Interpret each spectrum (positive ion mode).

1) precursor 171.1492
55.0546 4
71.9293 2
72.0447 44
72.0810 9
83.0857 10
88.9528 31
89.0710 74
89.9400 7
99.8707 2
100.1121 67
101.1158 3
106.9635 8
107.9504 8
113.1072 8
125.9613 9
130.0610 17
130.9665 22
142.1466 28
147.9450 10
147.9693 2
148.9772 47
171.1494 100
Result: C9H19N2O+; most likely C9H18N2O as [M+H]+. No structure assigned. Estimated probability 0.90. Eluted at 3.6 min.
Candidates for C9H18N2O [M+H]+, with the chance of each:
- 3-Cyclohexyl-1,1-dimethylurea, CN(C)C(=O)NC1CCCCC1, p=33%
- 1-Cyclohexyl-3-ethylurea, CCNC(=O)NC1CCCCC1, p=4%
- none of these, p=63%
Annotated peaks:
- 55.0546: C4H7+
- 72.0447: C3H6NO+ (C6H13N lost)
- 72.0810: C4H10N+ (C5H9NO lost)
- 83.0857: C6H11+ (C3H8N2O lost)
- 89.0710: C3H9N2O+ (C6H10 lost)
- 100.1121: C6H14N+ (C3H5NO lost)
- 113.1072: C6H13N2+ (C3H6O lost)
- 171.1494: C9H19N2O+ (precursor)

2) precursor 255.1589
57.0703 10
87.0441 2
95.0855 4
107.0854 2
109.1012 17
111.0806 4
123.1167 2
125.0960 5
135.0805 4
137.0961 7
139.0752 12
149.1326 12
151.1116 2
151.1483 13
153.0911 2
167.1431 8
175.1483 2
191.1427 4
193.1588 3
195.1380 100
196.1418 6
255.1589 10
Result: C14H23O4+; most likely C14H22O4 as [M+H]+. No structure assigned. Estimated probability 0.91. Eluted at 3.4 min.
Annotated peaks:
- 57.0703: C4H9+
- 95.0855: C7H11+
- 109.1012: C8H13+
- 125.0960: C8H13O+
- 137.0961: C9H13O+
- 139.0752: C8H11O2+
- 149.1326: C11H17+
- 151.1483: C11H19+
- 167.1431: C11H19O+ (C3H4O3 lost)
- 191.1427: C13H19O+ (CH2O2 + H2O lost)
- 195.1380: C12H19O2+ (C2H4O2 lost)
- 255.1589: C14H23O4+ (precursor)

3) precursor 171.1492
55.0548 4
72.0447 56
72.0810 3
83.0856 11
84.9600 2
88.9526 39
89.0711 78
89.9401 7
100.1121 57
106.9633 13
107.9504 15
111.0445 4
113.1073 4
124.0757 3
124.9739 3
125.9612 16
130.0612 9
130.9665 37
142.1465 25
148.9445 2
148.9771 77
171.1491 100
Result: C9H19N2O+; most likely C9H18N2O as [M+H]+. No structure assigned. Estimated probability 0.90. Eluted at 2.9 min.
Candidates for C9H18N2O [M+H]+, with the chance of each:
- 3-Cyclohexyl-1,1-dimethylurea, CN(C)C(=O)NC1CCCCC1, p=33%
- 1-Cyclohexyl-3-ethylurea, CCNC(=O)NC1CCCCC1, p=4%
- none of these, p=63%
Annotated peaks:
- 55.0548: C4H7+
- 72.0447: C3H6NO+ (C6H13N lost)
- 83.0856: C6H11+ (C3H8N2O lost)
- 89.0711: C3H9N2O+ (C6H10 lost)
- 100.1121: C6H14N+ (C3H5NO lost)
- 113.1073: C6H13N2+ (C3H6O lost)
- 171.1491: C9H19N2O+ (precursor)

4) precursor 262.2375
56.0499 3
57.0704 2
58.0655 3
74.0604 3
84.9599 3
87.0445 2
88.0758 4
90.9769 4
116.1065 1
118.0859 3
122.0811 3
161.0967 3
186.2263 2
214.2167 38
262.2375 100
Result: The ion is C14H32NO3+. Likely class: Organonitrogen compounds. Estimated probability 0.94. Eluted at 3.1 min.
Candidates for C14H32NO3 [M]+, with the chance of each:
- CCCCCCCCCC[N+](O)(CCO)CCO (in silico), p=15%
- none of these, p=85%
Annotated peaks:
- 56.0499: C3H6N+
- 57.0704: C4H9+
- 58.0655: C3H8N+
- 74.0604: C3H8NO+
- 87.0445: C4H7O2+
- 88.0758: C4H10NO+
- 118.0859: C5H12NO2+
- 122.0811: C4H12NO3+
- 214.2167: C13H28NO+ (CH4O2 lost)
- 262.2375: C14H32NO3+ (precursor)

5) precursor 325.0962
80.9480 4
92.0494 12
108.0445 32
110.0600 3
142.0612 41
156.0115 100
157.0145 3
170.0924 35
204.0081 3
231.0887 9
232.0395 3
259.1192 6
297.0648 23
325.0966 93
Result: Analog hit: sulfacytine | CCn1ccc(NS(=O)(=O)c2ccc(N)cc2)nc1=O | [M+H]+ | delta +30.0106 | +CH2O. So [M+H]+ of C13H16N4O4S. The link is tentative. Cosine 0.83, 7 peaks. Eluted at 2.9 min.
Annotated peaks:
- 92.0494: C6H6N+
- 108.0445: C6H6NO+
- 110.0600: C6H8NO+
- 142.0612: C5H8N3O2+
- 156.0115: C6H6NO2S+
- 170.0924: C7H12N3O2+
- 325.0966: C13H17N4O4S+ (precursor)

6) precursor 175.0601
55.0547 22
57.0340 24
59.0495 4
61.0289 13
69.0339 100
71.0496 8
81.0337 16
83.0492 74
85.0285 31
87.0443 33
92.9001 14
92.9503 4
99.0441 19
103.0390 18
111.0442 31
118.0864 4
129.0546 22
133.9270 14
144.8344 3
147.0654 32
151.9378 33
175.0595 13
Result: The ion is C7H11O5+. Estimated probability 1.00. Eluted at 4.0 min.
Annotated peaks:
- 55.0547: C4H7+
- 57.0340: C3H5O+
- 59.0495: C3H7O+
- 61.0289: C2H5O2+
- 69.0339: C4H5O+
- 71.0496: C4H7O+
- 81.0337: C5H5O+ (C2H6O4 lost)
- 83.0492: C5H7O+ (C2H4O4 lost)
- 85.0285: C4H5O2+ (C3H6O3 lost)
- 87.0443: C4H7O2+ (C3H4O3 lost)
- 99.0441: C5H7O2+ (C2H4O3 lost)
- 103.0390: C4H7O3+ (C3H4O2 lost)
- 111.0442: C6H7O2+ (CH2O2 + H2O lost)
- 129.0546: C6H9O3+ (CH2O2 lost)
- 147.0654: C6H11O4+ (CO lost)
- 175.0595: C7H11O5+ (precursor)

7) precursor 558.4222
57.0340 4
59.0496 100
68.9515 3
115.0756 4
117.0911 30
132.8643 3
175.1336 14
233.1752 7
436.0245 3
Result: Best structure, with high confidence: PPG (9), CC(O)COC(C)COC(C)COC(C)COC(C)COC(C)COC(C)COC(C)COC(C)CO (C27H56O10, [M+NH4]+). Likely class: Organooxygen compounds. Estimated probability 0.97. Eluted at 3.5 min.
Candidates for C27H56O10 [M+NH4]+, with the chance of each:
- PPG (9), CC(O)COC(C)COC(C)COC(C)COC(C)COC(C)COC(C)COC(C)COC(C)CO, p=97%
- none of these, p=3%
Annotated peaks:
- 57.0340: C3H5O+
- 59.0496: C3H7O+
- 115.0756: C6H11O2+
- 117.0911: C6H13O2+
- 175.1336: C9H19O3+
- 233.1752: C12H25O4+

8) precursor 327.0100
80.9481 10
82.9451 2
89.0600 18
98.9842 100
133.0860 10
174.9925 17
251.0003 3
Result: The ion is C9H19Cl3O4P+. Likely class: Organic phosphoric acids and derivatives. Estimated probability 0.98. Eluted at 3.7 min.
Candidates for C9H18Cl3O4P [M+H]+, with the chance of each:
- Tris(1-chloro-2-propyl)phosphate, CC(CCl)OP(=O)(OC(C)CCl)OC(C)CCl, p=28%
- bis(1-chloropropan-2-yl) 2-chloropropyl phosphate, CC(Cl)COP(=O)(OC(C)CCl)OC(C)CCl, p=5%
- Tris(2-chloropropyl) phosphate, CC(Cl)COP(=O)(OCC(C)Cl)OCC(C)Cl, p=4%
- none of these, p=63%

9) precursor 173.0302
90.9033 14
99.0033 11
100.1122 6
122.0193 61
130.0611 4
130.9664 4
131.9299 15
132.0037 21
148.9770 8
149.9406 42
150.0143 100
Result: Unknown. Eluted at 3.6 min.

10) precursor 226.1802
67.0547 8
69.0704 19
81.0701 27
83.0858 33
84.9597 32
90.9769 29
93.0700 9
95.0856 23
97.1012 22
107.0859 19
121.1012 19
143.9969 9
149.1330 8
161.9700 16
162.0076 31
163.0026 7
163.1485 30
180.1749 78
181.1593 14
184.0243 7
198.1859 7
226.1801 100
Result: The ion is C13H24NO2+. Estimated probability 1.00. Eluted at 3.0 min.
Annotated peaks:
- 67.0547: C5H7+
- 69.0704: C5H9+
- 81.0701: C6H9+
- 83.0858: C6H11+
- 93.0700: C7H9+
- 95.0856: C7H11+
- 97.1012: C7H13+
- 107.0859: C8H11+
- 121.1012: C9H13+
- 149.1330: C11H17+ (C2H7NO2 lost)
- 163.1485: C12H19+ (CH5NO2 lost)
- 180.1749: C12H22N+ (CH2O2 lost)
- 181.1593: C12H21O+ (CH3NO lost)
- 198.1859: C12H24NO+ (CO lost)
- 226.1801: C13H24NO2+ (precursor)

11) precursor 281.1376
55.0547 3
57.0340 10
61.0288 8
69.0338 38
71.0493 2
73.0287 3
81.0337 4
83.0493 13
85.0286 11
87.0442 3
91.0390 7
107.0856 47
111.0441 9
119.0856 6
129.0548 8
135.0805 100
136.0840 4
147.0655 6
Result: The ion is C15H21O5+. Estimated probability 1.00. Eluted at 3.9 min.
Candidates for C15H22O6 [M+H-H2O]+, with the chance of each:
- Cc1ccc(C2OC(CO)C(O)C(C(O)CO)O2)cc1C, p=27%
- Cc1ccc(C2OCC(O)C(C(O)C(O)CO)O2)cc1C, p=9%
- Cc1ccc(C2OCC(O)C(C(O)C(O)CO)O2)c(C)c1, p=7%
- none of these, p=57%
Annotated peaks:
- 57.0340: C3H5O+
- 61.0288: C2H5O2+
- 69.0338: C4H5O+
- 81.0337: C5H5O+
- 83.0493: C5H7O+
- 85.0286: C4H5O2+
- 91.0390: C3H7O3+
- 107.0856: C8H11+
- 111.0441: C6H7O2+
- 119.0856: C9H11+
- 129.0548: C6H9O3+
- 135.0805: C9H11O+
- 147.0655: C6H11O4+

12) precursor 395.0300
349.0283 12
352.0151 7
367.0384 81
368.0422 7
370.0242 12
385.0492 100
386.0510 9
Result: Not annotated. Eluted at 2.6 min.

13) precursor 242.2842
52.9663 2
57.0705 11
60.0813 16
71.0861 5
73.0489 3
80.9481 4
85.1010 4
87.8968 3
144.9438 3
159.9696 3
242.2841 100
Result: The ion is C16H36N+. Likely class: Organonitrogen compounds. Estimated probability 1.00. Eluted at 4.0 min.
Candidates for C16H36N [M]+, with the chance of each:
- trimethyl(tridecyl)azanium, CCCCCCCCCCCCC[N+](C)(C)C, p=48%
- none of these, p=52%
Annotated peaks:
- 57.0705: C4H9+
- 60.0813: C3H10N+
- 71.0861: C5H11+
- 85.1010: C6H13+
- 242.2841: C16H36N+ (precursor)

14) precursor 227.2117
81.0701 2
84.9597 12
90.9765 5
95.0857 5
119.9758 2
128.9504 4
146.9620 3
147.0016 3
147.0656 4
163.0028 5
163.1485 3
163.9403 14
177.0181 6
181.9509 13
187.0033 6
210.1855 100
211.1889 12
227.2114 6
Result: The ion is C13H27N2O+. Estimated probability 0.95. Eluted at 2.6 min.
Annotated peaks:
- 95.0857: C7H11+
- 210.1855: C13H24NO+ (NH3 lost)
- 227.2114: C13H27N2O+ (precursor)

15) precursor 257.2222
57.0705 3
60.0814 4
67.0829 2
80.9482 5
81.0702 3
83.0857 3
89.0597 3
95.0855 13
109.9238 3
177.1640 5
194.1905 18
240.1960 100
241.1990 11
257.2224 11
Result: The ion is C14H29N2O2+. Estimated probability 0.95. Eluted at 2.9 min.
Annotated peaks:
- 95.0855: C7H11+
- 177.1640: C13H21+ (CH8N2O2 lost)
- 194.1905: C13H24N+ (CH5NO2 lost)
- 240.1960: C14H26NO2+ (NH3 lost)
- 257.2224: C14H29N2O2+ (precursor)

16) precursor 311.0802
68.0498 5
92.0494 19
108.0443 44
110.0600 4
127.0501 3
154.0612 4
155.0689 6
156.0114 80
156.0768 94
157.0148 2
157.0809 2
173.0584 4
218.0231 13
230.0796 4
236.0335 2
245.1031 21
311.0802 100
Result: Neutral formula C12H14N4O4S ([M+H]+); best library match Sulfadimethoxine, SMILES COc1cc(NS(=O)(=O)c2ccc(N)cc2)nc(OC)n1. Could also be Sulfadoxine (COc1ncnc(NS(=O)(=O)c2ccc(N)cc2)c1OC). Belongs to Benzenoids > Benzene and substituted derivatives. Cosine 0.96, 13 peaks. Eluted at 2.6 min.
Annotated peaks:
- 92.0494: C6H6N+
- 108.0443: C6H6NO+
- 110.0600: C6H8NO+
- 127.0501: C5H7N2O2+
- 154.0612: C6H8N3O2+
- 156.0114: C6H6NO2S+
- 156.0768: C6H10N3O2+
- 218.0231: C6H8N3O4S+ (C6H7N lost)
- 245.1031: C12H13N4O2+ (H2O2S lost)
- 311.0802: C12H15N4O4S+ (precursor)

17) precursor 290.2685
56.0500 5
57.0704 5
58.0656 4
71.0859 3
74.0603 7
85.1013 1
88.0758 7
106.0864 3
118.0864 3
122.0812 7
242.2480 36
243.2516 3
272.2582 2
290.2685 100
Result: The ion is C16H36NO3+. Likely class: Organonitrogen compounds. Estimated probability 0.99. Eluted at 3.6 min.
Annotated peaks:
- 56.0500: C3H6N+
- 57.0704: C4H9+
- 58.0656: C3H8N+
- 71.0859: C5H11+
- 74.0603: C3H8NO+
- 85.1013: C6H13+
- 88.0758: C4H10NO+
- 106.0864: C4H12NO2+
- 118.0864: C5H12NO2+
- 122.0812: C4H12NO3+
- 242.2480: C15H32NO+ (CH4O2 lost)
- 272.2582: C16H34NO2+ (H2O lost)
- 290.2685: C16H36NO3+ (precursor)

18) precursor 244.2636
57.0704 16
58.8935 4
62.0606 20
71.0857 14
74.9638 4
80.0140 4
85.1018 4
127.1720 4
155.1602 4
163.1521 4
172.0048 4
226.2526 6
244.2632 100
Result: C15H34NO+; most likely C15H33NO as [M+H]+. No structure assigned. Estimated probability 0.94. Eluted at 3.5 min.
Candidates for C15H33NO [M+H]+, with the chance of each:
- 2-(tridecan-2-ylamino)ethanol, CCCCCCCCCCCC(C)NCCO, p=15%
- none of these, p=85%
Annotated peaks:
- 57.0704: C4H9+
- 62.0606: C2H8NO+
- 71.0857: C5H11+
- 85.1018: C6H13+
- 226.2526: C15H32N+ (H2O lost)
- 244.2632: C15H34NO+ (precursor)

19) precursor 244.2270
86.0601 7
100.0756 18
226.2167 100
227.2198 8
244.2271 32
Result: C14H30NO2+; most likely C14H29NO2 as [M+H]+. No structure assigned. Estimated probability 0.95. Eluted at 3.1 min.
Annotated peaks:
- 86.0601: C4H8NO+
- 100.0756: C5H10NO+
- 226.2167: C14H28NO+ (H2O lost)
- 244.2271: C14H30NO2+ (precursor)

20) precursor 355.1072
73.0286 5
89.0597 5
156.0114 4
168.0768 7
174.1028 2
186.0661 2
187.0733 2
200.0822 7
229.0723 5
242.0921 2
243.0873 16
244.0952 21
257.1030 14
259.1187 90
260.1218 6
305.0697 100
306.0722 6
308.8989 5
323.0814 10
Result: C14H19N4O5S+; most likely C14H18N4O5S as [M+H]+. No structure assigned. Estimated probability 0.97. Eluted at 2.9 min.
Annotated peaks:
- 73.0286: C3H5O2+
- 89.0597: C4H9O2+
- 156.0114: C6H6NO2S+
- 168.0768: C7H10N3O2+
- 200.0822: C11H10N3O+
- 229.0723: C11H9N4O2+
- 243.0873: C12H11N4O2+
- 244.0952: C12H12N4O2+•
- 257.1030: C13H13N4O2+ (CH6O3S lost)
- 259.1187: C13H15N4O2+ (CH4O3S lost)
- 305.0697: C13H13N4O3S+ (CH6O2 lost)
- 323.0814: C13H15N4O4S+ (CH4O lost)

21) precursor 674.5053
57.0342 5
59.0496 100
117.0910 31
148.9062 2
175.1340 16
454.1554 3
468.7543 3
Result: Best structure, with high confidence: PPG (11), CC(O)COC(C)COC(C)COC(C)COC(C)COC(C)COC(C)COC(C)COC(C)COC(C)COC(C)CO (C33H68O12, [M+NH4]+). Likely class: Organooxygen compounds. Estimated probability 0.93. Eluted at 3.9 min.
Candidates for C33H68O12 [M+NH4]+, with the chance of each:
- PPG (11), CC(O)COC(C)COC(C)COC(C)COC(C)COC(C)COC(C)COC(C)COC(C)COC(C)COC(C)CO, p=93%
- none of these, p=7%
Annotated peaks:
- 57.0342: C3H5O+
- 59.0496: C3H7O+
- 117.0910: C6H13O2+

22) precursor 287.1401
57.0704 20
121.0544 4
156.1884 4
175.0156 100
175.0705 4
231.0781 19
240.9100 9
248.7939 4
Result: C14H24O4P+; most likely C14H23O4P as [M+H]+. No structure assigned. Estimated probability 0.98. Eluted at 3.1 min.
Candidates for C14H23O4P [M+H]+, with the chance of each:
- (2,4-ditert-butylphenyl) dihydrogen phosphate, CC(C)(C)c1ccc(OP(=O)(O)O)c(C(C)(C)C)c1, p=30%
- (3,5-ditert-butylphenyl) dihydrogen phosphate, CC(C)(C)c1cc(OP(=O)(O)O)cc(C(C)(C)C)c1, p=20%
- none of these, p=50%
Annotated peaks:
- 57.0704: C4H9+
- 175.0156: C6H8O4P+
- 231.0781: C10H16O4P+ (C4H8 lost)

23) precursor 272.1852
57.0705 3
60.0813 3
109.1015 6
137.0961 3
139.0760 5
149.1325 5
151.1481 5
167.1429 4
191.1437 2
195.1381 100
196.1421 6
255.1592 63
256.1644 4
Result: The ion is C14H26NO4+. Estimated probability 1.00. Eluted at 3.4 min.
Annotated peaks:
- 109.1015: C8H13+
- 139.0760: C8H11O2+
- 149.1325: C11H17+
- 151.1481: C11H19+
- 167.1429: C11H19O+
- 195.1381: C12H19O2+ (C2H7NO2 lost)
- 255.1592: C14H23O4+ (NH3 lost)

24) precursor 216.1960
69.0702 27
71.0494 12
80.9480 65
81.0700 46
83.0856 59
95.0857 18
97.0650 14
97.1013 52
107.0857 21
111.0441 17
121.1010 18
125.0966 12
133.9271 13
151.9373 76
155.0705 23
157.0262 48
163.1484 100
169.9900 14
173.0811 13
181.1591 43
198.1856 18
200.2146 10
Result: C12H26NO2+; most likely C12H22O2 as [M+NH4]+. No structure assigned. Estimated probability 0.93. Eluted at 2.8 min.
Annotated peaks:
- 69.0702: C5H9+
- 71.0494: C4H7O+
- 81.0700: C6H9+
- 83.0856: C6H11+
- 95.0857: C7H11+
- 97.0650: C6H9O+
- 97.1013: C7H13+
- 107.0857: C8H11+
- 121.1010: C9H13+ (C3H13NO2 lost)
- 163.1484: C12H19+ (2 H2O + NH3 lost)
- 181.1591: C12H21O+ (H2O + NH3 lost)
- 198.1856: C12H24NO+ (H2O lost)

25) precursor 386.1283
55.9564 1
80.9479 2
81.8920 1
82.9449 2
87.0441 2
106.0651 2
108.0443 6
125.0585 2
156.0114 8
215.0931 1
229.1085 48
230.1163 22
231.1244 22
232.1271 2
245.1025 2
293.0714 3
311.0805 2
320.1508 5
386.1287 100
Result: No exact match. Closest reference: Sulfapyrazole, Cc1cc(NS(=O)(=O)c2ccc(N)cc2)n(-c2ccccc2)n1 ([M+H]+ 329.1067), shifted by +57.0215 (+C2H3NO). Formula C18H19N5O3S, [M+H]+. The scaffold is a hypothesis. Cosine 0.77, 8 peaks. Eluted at 3.6 min.
Annotated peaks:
- 106.0651: C7H8N+
- 108.0443: C6H6NO+
- 156.0114: C6H6NO2S+
- 215.0931: C11H11N4O+
- 229.1085: C12H13N4O+
- 230.1163: C12H14N4O+•
- 231.1244: C12H15N4O+
- 293.0714: C12H13N4O3S+ (C6H7N lost)
- 386.1287: C18H20N5O3S+ (precursor)

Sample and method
Source given for the study: environmental samples
Mass spectrometer: Q Exactive
Preparation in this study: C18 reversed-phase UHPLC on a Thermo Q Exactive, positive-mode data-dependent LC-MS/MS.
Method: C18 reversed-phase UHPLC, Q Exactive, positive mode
Data set: EMP 500 Metabolomics
Accession: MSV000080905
